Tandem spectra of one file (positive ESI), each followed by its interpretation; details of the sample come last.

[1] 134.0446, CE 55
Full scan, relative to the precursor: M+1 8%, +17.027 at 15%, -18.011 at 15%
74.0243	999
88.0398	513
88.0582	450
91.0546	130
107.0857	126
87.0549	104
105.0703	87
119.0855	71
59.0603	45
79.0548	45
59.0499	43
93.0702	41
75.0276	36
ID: [M+H]+ of C4H7NO4: Aspartic acid, NC(CC(=O)O)C(=O)O. Observed at 7.2 min.
Possible structures for C4H7NO4 [M+H]+ (probability): 95% Aspartic acid, NC(CC(=O)O)C(=O)O; 5% not listed
Peaks: 59.0499 C3H7O+ (loss of CHNO3); 74.0243 C2H4NO2+ (loss of C2H4O2); 88.0398 C3H6NO2+ (loss of CH2O2)

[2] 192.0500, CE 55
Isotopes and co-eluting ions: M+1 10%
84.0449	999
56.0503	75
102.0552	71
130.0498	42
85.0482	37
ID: Composition C6H10NO6+; not identified further. Likely class: Carboxylic acids and derivatives. Observed at 7.2 min.
Peaks: 56.0503 C3H6N+; 84.0449 C4H6NO+; 102.0552 C4H8NO2+ (loss of C2H2O4); 130.0498 C5H8NO3+ (loss of CH2O3)

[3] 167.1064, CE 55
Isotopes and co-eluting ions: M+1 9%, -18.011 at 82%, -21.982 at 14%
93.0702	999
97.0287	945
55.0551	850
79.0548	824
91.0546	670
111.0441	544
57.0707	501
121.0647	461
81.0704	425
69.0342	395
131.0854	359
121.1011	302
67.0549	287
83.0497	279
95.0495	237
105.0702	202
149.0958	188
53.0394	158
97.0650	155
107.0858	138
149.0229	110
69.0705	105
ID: Ion C10H15O2+, likely [M+H]+ of C10H14O2; structure open. Observed at 7.3 min.
Possible structures for C10H14O2 [M+H]+ (probability): 24% 6-Pentyl-2H-pyran-2-one, CCCCCc1cccc(=O)o1; 17% 4-(4-methylpent-3-enyl)-2H-furan-5-one, CC(C)=CCCC1=CCOC1=O; 9% 3-methyl-2-(3-methylbut-2-enyl)-2H-furan-5-one, CC(C)=CCC1OC(=O)C=C1C; 5% 2-(2-methylbutyl)cyclopent-4-ene-1,3-dione, CCC(C)CC1C(=O)C=CC1=O; 45% not listed
Peaks: 53.0394 C4H5+; 55.0551 C4H7+; 57.0707 C4H9+; 67.0549 C5H7+; 69.0342 C4H5O+ (loss of C6H10O); 69.0705 C5H9+ (loss of C5H6O2); 79.0548 C6H7+ (loss of C4H8O2); 81.0704 C6H9+ (loss of C4H6O2); 83.0497 C5H7O+ (loss of C5H8O); 91.0546 C7H7+ (loss of C3H8O2); 93.0702 C7H9+ (loss of C3H6O2); 95.0495 C6H7O+ (loss of C4H8O); 97.0287 C5H5O2+ (loss of C5H10); 97.0650 C6H9O+ (loss of C4H6O); 105.0702 C8H9+ (loss of C2H6O2); 107.0858 C8H11+ (loss of C2H4O2); 111.0441 C6H7O2+ (loss of C4H8); 121.0647 C8H9O+ (loss of C2H6O); 121.1011 C9H13+ (loss of CH2O2); 131.0854 C10H11+ (loss of 2 H2O); 149.0958 C10H13O+ (loss of H2O)

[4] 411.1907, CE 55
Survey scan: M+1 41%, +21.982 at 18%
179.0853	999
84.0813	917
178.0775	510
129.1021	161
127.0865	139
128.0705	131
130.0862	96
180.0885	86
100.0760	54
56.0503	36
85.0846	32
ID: Ion C23H27N2O5+, likely [M+H]+ of C23H26N2O5; structure open. Observed at 7.4 min.
Possible structures for C23H26N2O5 [M+H]+ (probability): 26% CC(=O)NCCCCC(NC(=O)OCC1c2ccccc2-c2ccccc21)C(=O)O; 9% CC(=O)NC(CCCCNC(=O)OCC1c2ccccc2-c2ccccc21)C(=O)O (in silico); 65% not listed
Peaks: 84.0813 C5H10N+; 100.0760 C5H10NO+; 127.0865 C6H11N2O+; 128.0705 C6H10NO2+; 129.1021 C6H13N2O+; 130.0862 C6H12NO2+; 178.0775 C14H10+•; 179.0853 C14H11+

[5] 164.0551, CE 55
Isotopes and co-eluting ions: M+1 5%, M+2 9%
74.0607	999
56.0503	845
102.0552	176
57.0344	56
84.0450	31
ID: Ion C5H10NO5+, likely [M+H]+ of C5H9NO5; structure open. Observed at 7.4 min.
Possible structures for C5H9NO5 [M+H]+ (probability): 26% 2-(carboxyamino)-3-hydroxybutanoic acid, CC(O)C(NC(=O)O)C(=O)O; 8% 2-amino-3-carboxyoxybutanoic acid, CC(OC(=O)O)C(N)C(=O)O; 5% CC(O)C(N)C(=O)OC(=O)O (in silico); 61% not listed
Peaks: 56.0503 C3H6N+; 57.0344 C3H5O+; 74.0607 C3H8NO+ (loss of C2H2O4); 102.0552 C4H8NO2+ (loss of CH2O3)

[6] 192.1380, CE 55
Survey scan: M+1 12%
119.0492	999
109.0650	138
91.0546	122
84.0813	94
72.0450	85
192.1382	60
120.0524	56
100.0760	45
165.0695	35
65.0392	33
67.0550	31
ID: Composition C12H18NO+; not identified further. Observed at 7.4 min.
Peaks: 72.0450 C3H6NO+; 84.0813 C5H10N+; 91.0546 C7H7+; 100.0760 C5H10NO+ (loss of C7H8); 109.0650 C7H9O+ (loss of C5H9N); 119.0492 C8H7O+ (loss of C4H11N); 192.1382 precursor

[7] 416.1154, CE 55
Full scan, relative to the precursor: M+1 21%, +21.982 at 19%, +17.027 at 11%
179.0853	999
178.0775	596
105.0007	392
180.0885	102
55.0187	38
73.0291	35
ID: Composition C21H22NO6S+; not identified further. Likely class: Fluorenes. Observed at 7.6 min.
Peaks: 105.0007 C3H5O2S+; 178.0775 C14H10+•; 179.0853 C14H11+

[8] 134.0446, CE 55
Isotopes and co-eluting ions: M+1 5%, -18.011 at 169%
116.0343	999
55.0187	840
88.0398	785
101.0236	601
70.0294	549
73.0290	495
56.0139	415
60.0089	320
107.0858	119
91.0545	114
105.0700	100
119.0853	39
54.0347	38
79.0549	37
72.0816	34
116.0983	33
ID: Ion C4H8NO4+, likely [M+H]+ of C4H7NO4; structure open. Observed at 7.6 min.
Possible structures for C4H7NO4 [M+H]+ (probability): 44% 4-(hydroxyamino)-4-oxobutanoic acid, O=C(O)CCC(=O)NO; 5% N,4-dihydroxy-2-oxobutanamide, O=C(CCO)C(=O)NO; 5% N,4-dihydroxy-3-oxobutanamide, O=C(CO)CC(=O)NO; 5% N-hydroperoxy-4-oxobutanamide, O=CCCC(=O)NOO; 4% 3-(hydroxyamino)-2-methyl-3-oxopropanoic acid, CC(C(=O)O)C(=O)NO; 37% not listed
Peaks: 55.0187 C3H3O+ (loss of CH5NO3); 56.0139 C2H2NO+ (loss of C2H6O3); 60.0089 CH2NO2+ (loss of C3H6O2); 70.0294 C3H4NO+ (loss of CH2O2 + H2O); 73.0290 C3H5O2+ (loss of CH3NO2); 88.0398 C3H6NO2+ (loss of CH2O2); 116.0343 C4H6NO3+ (loss of H2O)

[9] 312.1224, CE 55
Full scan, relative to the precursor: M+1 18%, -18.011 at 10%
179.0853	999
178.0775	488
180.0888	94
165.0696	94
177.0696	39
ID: Composition C18H18NO4+; not identified further. Observed at 7.6 min.
Peaks: 165.0696 C13H9+; 178.0775 C14H10+•; 179.0853 C14H11+

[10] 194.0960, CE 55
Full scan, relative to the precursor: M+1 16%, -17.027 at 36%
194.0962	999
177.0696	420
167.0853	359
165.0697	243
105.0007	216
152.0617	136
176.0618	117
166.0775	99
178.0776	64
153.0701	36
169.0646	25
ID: Composition C14H12N+; not identified further. Observed at 7.7 min.
Peaks: 152.0617 C12H8+•; 153.0701 C12H9+ (loss of C2H3N); 165.0697 C13H9+ (loss of CH3N); 166.0775 C13H10+•; 167.0853 C13H11+ (loss of HCN); 176.0618 C14H8+•; 177.0696 C14H9+ (loss of NH3); 178.0776 C14H10+•; 194.0962 precursor

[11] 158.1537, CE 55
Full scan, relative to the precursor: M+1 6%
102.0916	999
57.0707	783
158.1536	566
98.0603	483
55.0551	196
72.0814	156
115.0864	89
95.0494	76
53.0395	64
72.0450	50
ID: Ion C9H20NO+, likely [M+H]+ of C9H19NO; structure open. Observed at 7.7 min.
Peaks: 53.0395 C4H5+; 55.0551 C4H7+; 57.0707 C4H9+; 72.0450 C3H6NO+ (loss of C6H14); 72.0814 C4H10N+ (loss of C5H10O); 102.0916 C5H12NO+ (loss of C4H8); 158.1536 precursor

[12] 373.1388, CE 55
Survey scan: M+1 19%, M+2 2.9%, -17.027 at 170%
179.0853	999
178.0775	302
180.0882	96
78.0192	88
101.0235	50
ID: Ion C19H21N2O6+, likely [M+NH4]+ of C19H17NO6; structure open. Likely class: Fluorenes. Observed at 7.7 min.
Possible structures for C19H17NO6 [M+NH4]+ (probability): 17% O=C(O)CCC(=O)NOC(=O)OCC1c2ccccc2-c2ccccc21; 6% O=C(O)CCC(=O)ONC(=O)OCC1c2ccccc2-c2ccccc21 (in silico); 3% O=C(O)CCC(=O)NOC(=O)OCc1cccc2c1Cc1ccccc1-2; 74% not listed
Peaks: 78.0192 CH4NO3+; 101.0235 C4H5O3+; 178.0775 C14H10+•; 179.0853 C14H11+

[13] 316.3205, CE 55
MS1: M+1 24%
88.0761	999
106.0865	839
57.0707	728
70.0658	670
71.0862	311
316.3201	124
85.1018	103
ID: Composition C19H42NO2+; not identified further. Observed at 7.8 min.
Peaks: 57.0707 C4H9+; 71.0862 C5H11+; 85.1018 C6H13+; 316.3201 precursor

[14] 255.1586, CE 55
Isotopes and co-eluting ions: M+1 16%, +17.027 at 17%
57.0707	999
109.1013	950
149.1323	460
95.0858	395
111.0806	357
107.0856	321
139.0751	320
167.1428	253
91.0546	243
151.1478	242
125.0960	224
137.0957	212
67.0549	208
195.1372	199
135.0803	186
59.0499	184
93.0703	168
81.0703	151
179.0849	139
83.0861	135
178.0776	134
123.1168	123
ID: Ion C14H23O4+, likely [M+H]+ of C14H22O4; structure open. Observed at 7.8 min.
Peaks: 57.0707 C4H9+; 59.0499 C3H7O+; 67.0549 C5H7+; 81.0703 C6H9+; 83.0861 C6H11+; 91.0546 C7H7+; 93.0703 C7H9+; 95.0858 C7H11+; 107.0856 C8H11+; 109.1013 C8H13+; 111.0806 C7H11O+; 123.1168 C9H15+; 125.0960 C8H13O+; 135.0803 C9H11O+; 137.0957 C9H13O+; 139.0751 C8H11O2+; 149.1323 C11H17+; 151.1478 C11H19+; 167.1428 C11H19O+ (loss of C3H4O3)

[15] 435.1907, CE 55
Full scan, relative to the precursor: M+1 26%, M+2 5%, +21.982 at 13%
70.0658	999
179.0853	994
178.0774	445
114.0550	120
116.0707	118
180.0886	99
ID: Composition C25H27N2O5+; not identified further. Observed at 7.9 min.
Peaks: 70.0658 C4H8N+; 114.0550 C5H8NO2+; 116.0707 C5H10NO2+; 178.0774 C14H10+•; 179.0853 C14H11+

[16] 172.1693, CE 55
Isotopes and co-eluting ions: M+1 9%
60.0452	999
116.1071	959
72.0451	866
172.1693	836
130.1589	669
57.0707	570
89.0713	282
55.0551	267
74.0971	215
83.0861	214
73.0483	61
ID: Ion C10H22NO+, likely [M+H]+ of C10H21NO; structure open. Observed at 7.9 min.
Possible structures for C10H21NO [M+H]+ (probability): 50% N,N-Dibutylacetamide, CCCCN(CCCC)C(C)=O; 50% not listed
Peaks: 55.0551 C4H7+; 57.0707 C4H9+; 60.0452 C2H6NO+; 72.0451 C3H6NO+; 74.0971 C4H12N+ (loss of C6H10O); 83.0861 C6H11+ (loss of C4H11NO); 116.1071 C6H14NO+ (loss of C4H8); 130.1589 C8H20N+ (loss of C2H2O); 172.1693 precursor

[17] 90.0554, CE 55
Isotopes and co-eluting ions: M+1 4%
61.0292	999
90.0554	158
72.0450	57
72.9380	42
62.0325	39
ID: Composition C3H8NO2+; not identified further. Observed at 8.0 min.
Peaks: 61.0292 C2H5O2+ (loss of CH3N); 72.0450 C3H6NO+ (loss of H2O); 90.0554 precursor

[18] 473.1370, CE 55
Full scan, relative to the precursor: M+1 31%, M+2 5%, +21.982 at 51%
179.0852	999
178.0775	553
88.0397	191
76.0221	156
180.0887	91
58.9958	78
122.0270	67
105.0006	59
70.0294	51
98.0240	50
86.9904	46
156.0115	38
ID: Composition C23H25N2O7S+; not identified further. Observed at 8.1 min.
Peaks: 58.9958 C2H3S+; 70.0294 C3H4NO+; 76.0221 C2H6NS+; 86.9904 C3H3OS+; 88.0397 C3H6NO2+; 98.0240 C4H4NO2+; 105.0006 C3H5O2S+; 122.0270 C3H8NO2S+

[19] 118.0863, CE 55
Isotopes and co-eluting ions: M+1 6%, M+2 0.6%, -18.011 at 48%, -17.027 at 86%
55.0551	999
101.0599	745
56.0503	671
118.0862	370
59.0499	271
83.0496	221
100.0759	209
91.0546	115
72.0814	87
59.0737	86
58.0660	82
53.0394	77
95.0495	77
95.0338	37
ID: Level 3: C5H11NO2 | [M+H]+ | 5-aminopentanoate or isomer | NCCCCC(=O)O Alternative with the same formula: 3-Amino-2,2-dimethylpropanoic acid (CC(C)(CN)C(=O)O). Observed at 8.1 min.
Peaks: 55.0551 C4H7+ (loss of CH5NO2); 56.0503 C3H6N+ (loss of C2H6O2); 59.0499 C3H7O+ (loss of C2H5NO); 72.0814 C4H10N+ (loss of CH2O2); 83.0496 C5H7O+ (loss of H2O + NH3); 100.0759 C5H10NO+ (loss of H2O); 101.0599 C5H9O2+ (loss of NH3); 118.0862 precursor

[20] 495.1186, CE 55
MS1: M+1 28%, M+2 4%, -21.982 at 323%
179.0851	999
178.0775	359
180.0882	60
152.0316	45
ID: Ion C23H24N2NaO7S+, likely [M+Na]+ of C23H24N2O7S; structure open. Another ion of the same compound would help confirm this. Observed at 8.1 min.
Peaks: 152.0316 C5H7NNaO3+

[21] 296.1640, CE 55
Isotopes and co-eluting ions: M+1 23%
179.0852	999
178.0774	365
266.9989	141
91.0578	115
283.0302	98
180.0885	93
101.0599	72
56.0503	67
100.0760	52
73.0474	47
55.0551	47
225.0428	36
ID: Composition C19H22NO2+; not identified further. Likely class: Fluorenes. Observed at 8.2 min.
Peaks: 55.0551 C4H7+; 56.0503 C3H6N+; 100.0760 C5H10NO+; 101.0599 C5H9O2+; 178.0774 C14H10+•; 179.0852 C14H11+

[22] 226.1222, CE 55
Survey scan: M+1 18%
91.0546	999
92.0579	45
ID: Composition C15H16NO+; not identified further. Observed at 8.2 min.
Peaks: 91.0546 C7H7+

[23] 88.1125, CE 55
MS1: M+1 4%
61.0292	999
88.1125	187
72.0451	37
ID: Not annotated. Observed at 8.2 min.

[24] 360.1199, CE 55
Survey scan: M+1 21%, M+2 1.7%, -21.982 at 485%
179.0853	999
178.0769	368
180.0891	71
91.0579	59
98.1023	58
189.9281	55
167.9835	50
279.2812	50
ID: Ion C20H19NNaO4+, likely [M+Na]+ of C20H19NO4; structure open. Likely class: Fluorenes. Another ion of the same compound would help confirm this. Observed at 8.4 min.
Peaks: 179.0853 C14H11+

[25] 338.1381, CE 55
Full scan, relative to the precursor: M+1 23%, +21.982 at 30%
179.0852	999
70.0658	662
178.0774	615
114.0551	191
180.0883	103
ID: Composition C20H20NO4+; not identified further. Likely class: Fluorenes. Observed at 8.5 min.
Peaks: 70.0658 C4H8N+; 114.0551 C5H8NO2+; 178.0774 C14H10+•; 179.0852 C14H11+

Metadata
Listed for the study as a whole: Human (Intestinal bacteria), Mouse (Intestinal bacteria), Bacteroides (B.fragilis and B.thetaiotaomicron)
Acquired on: Thermo Q-Exactive HF
Preparation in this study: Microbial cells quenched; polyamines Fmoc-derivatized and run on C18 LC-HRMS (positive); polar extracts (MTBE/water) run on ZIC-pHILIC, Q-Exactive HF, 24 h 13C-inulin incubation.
Time: 24 h
Treatment: 13C-labelled inulin tracer
Method: Fmoc-derivatization-LC-HRMS
Material: microbial cells
Run details: sample source: mouse feces
Title: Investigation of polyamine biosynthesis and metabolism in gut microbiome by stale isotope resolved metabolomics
